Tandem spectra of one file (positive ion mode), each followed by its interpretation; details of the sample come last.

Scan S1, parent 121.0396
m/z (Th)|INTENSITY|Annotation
121.040|999|C6H5N2O+ precursor
102.970|23|
93.070|41|
93.045|282|C5H5N2+
91.054|21|
84.964|15|
84.960|90|
66.034|27|C4H4N+
65.039|51|C5H5+
62.031|12|
53.067|10|
51.941|12|
ID: The ion is C6H5N2O+. (p = 1.00). tR 2.8 min.
Possible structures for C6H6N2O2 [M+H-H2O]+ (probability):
Urocanic acid, O=C(O)C=Cc1cnc[nH]1, p=30%
none of these, p=70%

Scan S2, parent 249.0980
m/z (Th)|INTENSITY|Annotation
249.098|999|C11H13N4O3+ precursor
231.087|49|C11H11N4O2+
221.103|729|C10H13N4O2+
204.077|90|C10H10N3O2+
176.082|215|C9H10N3O+
166.061|79|C7H8N3O2+
114.055|7|
110.071|286|C5H8N3+
86.032|8|
85.028|10|
84.044|31|C4H6NO+
82.052|8|
81.044|12|
ID: The ion is C11H13N4O3+. (p = 1.00). tR 2.6 min.

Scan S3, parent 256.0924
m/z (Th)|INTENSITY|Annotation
256.092|628|C10H14N3O5+ precursor
239.037|17|
238.082|239|C10H12N3O4+
220.071|26|
210.087|511|C9H12N3O3+
210.059|16|
192.077|85|C9H10N3O2+
181.061|10|
167.016|61|
156.077|572|C6H10N3O2+
135.044|33|
110.071|999|C5H8N3+
101.023|34|
95.060|24|
88.039|30|
84.044|13|
ID: Ion C10H14N3O5+, likely [M+H]+ of C10H13N3O5; structure open. (p = 0.99). tR 2.6 min.
Possible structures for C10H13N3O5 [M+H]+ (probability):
O=C(O)CCC(=O)NC(Cc1cnc[nH]1)C(=O)O (in silico), p=10%
none of these, p=90%

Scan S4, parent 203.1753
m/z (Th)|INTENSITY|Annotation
203.175|778|C10H23N2O2+ precursor
161.128|25|
144.102|999|C7H14NO2+
143.118|41|C7H15N2O+
130.086|15|
126.091|53|C7H12NO+
116.071|62|C5H10NO2+
102.091|274|C5H12NO+
98.096|38|
85.065|70|C5H9O+
84.081|38|
60.081|60|C3H10N+
60.045|30|
ID: The ion is C10H23N2O2+. (p = 0.99). tR 2.6 min.

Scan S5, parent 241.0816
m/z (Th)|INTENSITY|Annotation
241.082|378|C10H13N2O5+ precursor
224.074|14|
213.087|12|
195.077|24|
167.081|22|
130.050|539|C5H8NO3+
129.066|15|
102.055|24|
84.044|999|C4H6NO+
ID: The ion is C10H13N2O5+. (p = 0.99). tR 2.9 min.

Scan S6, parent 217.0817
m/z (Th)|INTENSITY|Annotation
217.082|146|C8H13N2O5+ precursor
199.071|118|C8H11N2O4+
175.144|34|
171.077|73|C7H11N2O3+
154.049|24|
130.123|10|
130.086|16|
129.139|14|
126.055|67|C6H8NO2+
116.034|52|C4H6NO3+
106.050|999|C3H8NO3+
88.039|43|C3H6NO2+
84.081|49|C5H10N+
84.044|414|C4H6NO+
60.045|114|C2H6NO+
ID: Ion C8H13N2O5+, likely [M+H]+ of C8H12N2O5; structure open. Class: Carboxylic acids and derivatives. (p = 0.86). tR 2.7 min.
Possible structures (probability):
O=C1CCC(C(=O)NC(CO)C(=O)O)N1 as [M+H]+, p=50%
H-glu-ser-oh, NC(CCC(=O)O)C(=O)NC(CO)C(=O)O as [M+H-H2O]+, p=9%
none of these, p=41%

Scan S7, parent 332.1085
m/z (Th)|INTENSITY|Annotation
314.097|375|
297.091|42|
296.087|388|C12H14N3O6+
286.103|60|C11H16N3O6+
268.092|220|C11H14N3O5+
250.083|45|C11H12N3O4+
227.066|999|C9H11N2O5+
221.076|166|C7H13N2O6+
209.056|930|C9H9N2O4+
203.067|88|C7H11N2O5+
199.072|171|C8H11N2O4+
186.040|299|C7H8NO5+
185.056|54|C7H9N2O4+
181.061|182|C8H9N2O3+
175.119|47|
175.072|43|C6H11N2O4+
170.081|44|C8H12NO3+
168.029|76|C7H6NO4+
167.045|81|C7H7N2O3+
157.061|43|C6H9N2O3+
139.050|105|C6H7N2O2+
130.050|150|C5H8NO3+
126.055|88|C6H8NO2+
106.050|650|C3H8NO3+
88.039|95|C3H6NO2+
84.044|345|C4H6NO+
70.065|45|C4H8N+
60.045|134|C2H6NO+
ID: Ion C12H18N3O8+, likely [M+H]+ of C12H17N3O8; structure open. (p = 0.83). tR 2.7 min.
Possible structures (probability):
Glu-Asp-Ser, NC(CCC(=O)O)C(=O)NC(CC(=O)O)C(=O)NC(CO)C(=O)O as [M+H-H2O]+, p=8%
O=C(O)CC(NC(=O)C1CCC(=O)N1)C(=O)NC(CO)C(=O)O as [M+H]+ (in silico), p=5%
none of these, p=87%

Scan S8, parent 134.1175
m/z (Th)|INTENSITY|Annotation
134.118|999|C6H16NO2+ precursor
117.115|19|
116.107|42|C6H14NO+
116.035|18|
90.091|8|
88.039|139|
86.096|765|C5H12N+
74.024|181|
ID: The ion is C6H16NO2+. Class: Organonitrogen compounds. (p = 1.00). tR 2.8 min.

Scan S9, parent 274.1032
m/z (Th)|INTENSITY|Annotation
256.093|791|C10H14N3O5+
232.081|242|C9H14NO6+
228.098|440|C9H14N3O4+
215.055|220|C9H11O6+
214.071|96|C9H12NO5+
199.072|105|C8H11N2O4+
197.044|133|C9H9O5+
196.060|167|C9H10NO4+
179.033|81|C9H7O4+
178.050|88|C9H8NO3+
170.081|146|C8H12NO3+
169.061|309|C7H9N2O3+
167.034|243|C8H7O4+
163.071|169|C5H11N2O4+
154.050|347|C7H8NO3+
152.032|122|
145.061|316|C5H9N2O3+
141.066|145|C6H9N2O2+
124.039|88|C6H6NO2+
121.028|246|C7H5O2+
112.039|272|C5H6NO2+
110.060|148|C6H8NO+
108.044|80|C6H6NO+
106.050|999|C3H8NO3+
103.039|160|C4H7O3+
88.039|484|C3H6NO2+
84.044|223|C4H6NO+
60.045|392|C2H6NO+
ID: Ion C10H16N3O6+, likely [M+H]+ of C10H15N3O6; structure open. (p = 0.95). tR 2.7 min.
Possible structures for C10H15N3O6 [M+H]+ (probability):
O=C(CNC(=O)C1CCC(=O)N1)NC(CO)C(=O)O (in silico), p=5%
C=CC(=O)NCC(=O)NCC(=O)NC(CO)C(=O)O, p=5%
none of these, p=90%

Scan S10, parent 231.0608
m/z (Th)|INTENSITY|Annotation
213.085|27|
213.051|412|C8H9N2O5+
213.018|44|
203.041|37|
195.040|999|C8H7N2O4+
185.092|45|
173.029|26|
134.070|78|
133.069|36|
132.065|43|C5H10NO3+
128.071|695|C6H10NO2+
125.035|28|
124.039|31|
117.035|22|
98.024|35|
84.959|21|
84.065|22|
71.069|140|
70.065|514|C4H8N+
ID: Best ion formula, uncertain: C8H11N2O6+. (p = 0.79). tR 2.6 min.

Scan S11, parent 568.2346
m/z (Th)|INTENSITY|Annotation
512.568|22|
406.182|57|C16H28N3O9+
396.238|26|
377.043|102|
366.139|305|C14H24NO10+
204.087|799|C8H14NO5+
203.103|999|C8H15N2O4+
186.076|361|C8H12NO4+
185.091|35|
168.066|71|C8H10NO3+
144.065|123|C6H10NO3+
138.055|103|C7H8NO2+
126.055|617|C6H8NO2+
116.071|143|C5H10NO2+
97.028|24|
92.081|42|
84.044|77|C4H6NO+
60.045|54|C2H6NO+
ID: Ion C22H38N3O14+, likely [M+H]+ of C22H37N3O14; structure open. (p = 0.96). tR 2.8 min.

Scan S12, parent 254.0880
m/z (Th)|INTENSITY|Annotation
254.088|999|C9H12N5O4+ precursor
236.078|487|C9H10N5O3+
226.083|11|
218.067|133|C9H8N5O2+
209.075|6|
208.070|5|
207.074|7|
206.067|465|C8H8N5O2+
194.067|122|C7H8N5O2+
193.059|37|
192.052|27|C7H6N5O2+
191.057|8|
190.072|126|C8H8N5O+
178.072|12|
177.065|17|
175.061|5|
165.065|8|
163.061|7|
138.091|43|
122.060|6|
117.048|7|
110.096|13|
ID: Ion C9H12N5O4+, likely [M+H]+ of C9H11N5O4; structure open. Class: Pteridines and derivatives. (p = 1.00). tR 2.7 min.
Possible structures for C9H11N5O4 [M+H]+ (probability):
Neopterin, Nc1nc(O)c2nc(C(O)C(O)CO)cnc2n1, p=30%
Nc1nc2nc(C(O)C(O)CO)cnc2c(=O)[nH]1, p=25%
none of these, p=45%

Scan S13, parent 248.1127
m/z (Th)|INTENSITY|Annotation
248.113|999|C10H18NO6+ precursor
204.123|72|C9H18NO4+
189.039|38|
144.102|64|C7H14NO2+ (*C(CC(=O)[O-])C[N+](C)(C)C)
103.039|11|
85.028|330|C4H5O2+ acylcarnitine marker
60.081|146|C3H10N+ protonated trimethylamine
59.073|8|
58.066|8|C3H8N+ dimethyliminium
ID: [M+H]+ of Malonylcarnitine (C10H17NO6); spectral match. C[N+](C)(C)CC(CC(=O)[O-])OC(=O)CC(=O)O Lipid shorthand: CAR 3:1;O2. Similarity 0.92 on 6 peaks. tR 2.6 min.

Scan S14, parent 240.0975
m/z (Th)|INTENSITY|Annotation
240.099|54|C10H14N3O4+ precursor
223.071|731|C10H11N2O4+
222.087|13|
212.104|28|
195.076|145|C9H11N2O3+
181.061|15|
167.082|74|C8H11N2O2+
129.066|474|C5H9N2O2+
101.071|17|
84.044|999|C4H6NO+
55.018|18|
ID: The ion is C10H14N3O4+. Class: Carboxylic acids and derivatives. (p = 0.99). tR 2.9 min.

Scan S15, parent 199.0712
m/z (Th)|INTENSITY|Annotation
199.071|480|C8H11N2O4+ precursor
181.108|17|
181.072|98|
181.060|39|
171.076|73|C7H11N2O3+
169.061|66|C7H9N2O3+
157.072|27|
157.061|12|
154.050|44|C7H8NO3+
153.066|30|
139.050|13|
126.055|308|C6H8NO2+
125.071|12|
124.039|10|
116.034|999|C4H6NO3+
100.076|18|
98.060|22|
96.045|21|
88.039|35|
84.044|462|C4H6NO+
74.096|56|
70.029|110|C3H4NO+
60.045|99|C2H6NO+
ID: The ion is C8H11N2O4+. (p = 0.99). tR 2.7 min.

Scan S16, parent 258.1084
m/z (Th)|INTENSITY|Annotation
241.082|513|C10H13N2O5+
240.099|72|
230.102|65|
223.071|212|C10H11N2O4+
213.087|87|C9H13N2O4+
212.091|420|
195.076|128|C9H11N2O3+
194.080|11|
184.097|14|
167.082|35|
166.086|20|
148.076|13|
147.076|113|C5H11N2O3+
131.034|49|C5H7O4+
130.050|462|C5H8NO3+
129.066|240|C5H9N2O2+
128.071|697|C6H10NO2+
102.055|21|
101.071|22|
85.028|133|C4H5O2+
84.044|999|C4H6NO+
82.065|158|C5H8N+
ID: The ion is C10H16N3O5+. (p = 1.00). tR 2.8 min.

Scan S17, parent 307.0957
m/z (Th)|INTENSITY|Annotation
307.096|411|C11H19N2O6S+ precursor
290.068|29|
289.133|65|
289.085|534|C11H17N2O5S+
271.127|23|
261.145|38|
261.090|28|
244.064|267|C10H14NO4S+
243.133|55|
243.079|277|C10H15N2O3S+
229.108|22|
225.123|25|
218.048|141|C8H12NO4S+
200.038|24|
188.038|18|
186.076|999|C8H12NO4+
186.022|58|C7H8NO3S+
170.081|52|C8H12NO3+
168.065|213|C8H10NO3+
160.043|556|C6H10NO2S+
142.050|24|
132.065|79|C5H10NO3+
130.086|21|
114.055|18|
114.037|43|C5H8NS+
86.060|36|
84.081|27|
56.050|36|
ID: Best ion formula, uncertain: C11H19N2O6S+. (p = 0.52). tR 2.7 min.

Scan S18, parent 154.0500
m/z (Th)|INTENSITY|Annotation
154.050|333|C7H8NO3+ precursor
136.076|25|
136.039|559|C7H6NO2+
131.019|29|
112.039|26|
110.060|397|C6H8NO+
109.959|139|
109.052|25|
109.028|999|C6H5O2+
108.044|405|C6H6NO+
96.019|28|
94.029|14|
92.049|103|C6H6N+
85.029|15|
82.065|326|C5H8N+
81.057|22|
81.033|43|C5H5O+
80.049|54|C5H6N+
71.037|13|
69.008|13|
68.050|118|C4H6N+
67.054|65|C5H7+
60.081|18|
58.037|12|
53.039|17|
ID: The ion is C7H8NO3+. (p = 0.99). tR 2.8 min.

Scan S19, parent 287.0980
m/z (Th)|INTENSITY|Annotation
287.096|101|C10H15N4O6+ precursor
270.072|471|C10H12N3O6+
269.088|14|
253.046|15|
252.061|38|
228.061|15|
225.159|12|
225.050|28|
224.068|12|
213.050|279|C8H9N2O5+
212.067|433|C8H10N3O4+
195.040|999|C8H7N2O4+
172.071|12|
171.149|186|
167.046|11|
166.086|16|
125.034|35|
124.039|12|
100.076|81|C5H10NO+
98.024|62|C4H4NO2+
97.040|24|
76.039|320|C2H6NO2+
ID: The ion is C10H15N4O6+. (p = 0.96). tR 2.6 min.
Possible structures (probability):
Asp-Asn-Gly, NC(=O)CC(NC(=O)C(N)CC(=O)O)C(=O)NCC(=O)O as [M+H-H2O]+, p=4%
NC(=O)CC1NC(=O)C(CC(=O)NCC(=O)O)NC1=O as [M+H]+ (in silico), p=4%
Asn-Asp-Gly, NC(=O)CC(N)C(=O)NC(CC(=O)O)C(=O)NCC(=O)O as [M+H-H2O]+, p=3%
none of these, p=89%

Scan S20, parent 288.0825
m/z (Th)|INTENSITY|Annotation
271.131|16|
270.137|18|
270.108|48|
270.072|101|C10H12N3O6+
255.097|31|
242.151|24|
234.029|14|
226.119|36|
226.081|16|
224.103|48|
224.066|44|C9H10N3O4+
213.051|999|C8H9N2O5+
197.092|16|
196.071|12|
195.040|888|C8H7N2O4+
181.050|14|
174.088|20|
171.041|28|
156.077|23|
126.055|27|
125.035|28|
121.028|25|
98.024|19|
88.039|16|
84.081|33|
84.044|16|
76.039|59|C2H6NO2+
70.065|27|
ID: Best ion formula, uncertain: C10H14N3O7+. (p = 0.83). tR 2.7 min.

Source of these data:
Sample origin: Homo sapiens
Material: meconium
Method: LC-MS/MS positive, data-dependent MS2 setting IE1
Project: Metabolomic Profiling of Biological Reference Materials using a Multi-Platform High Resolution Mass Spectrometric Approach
Tags: Metabolomics, Biofluid
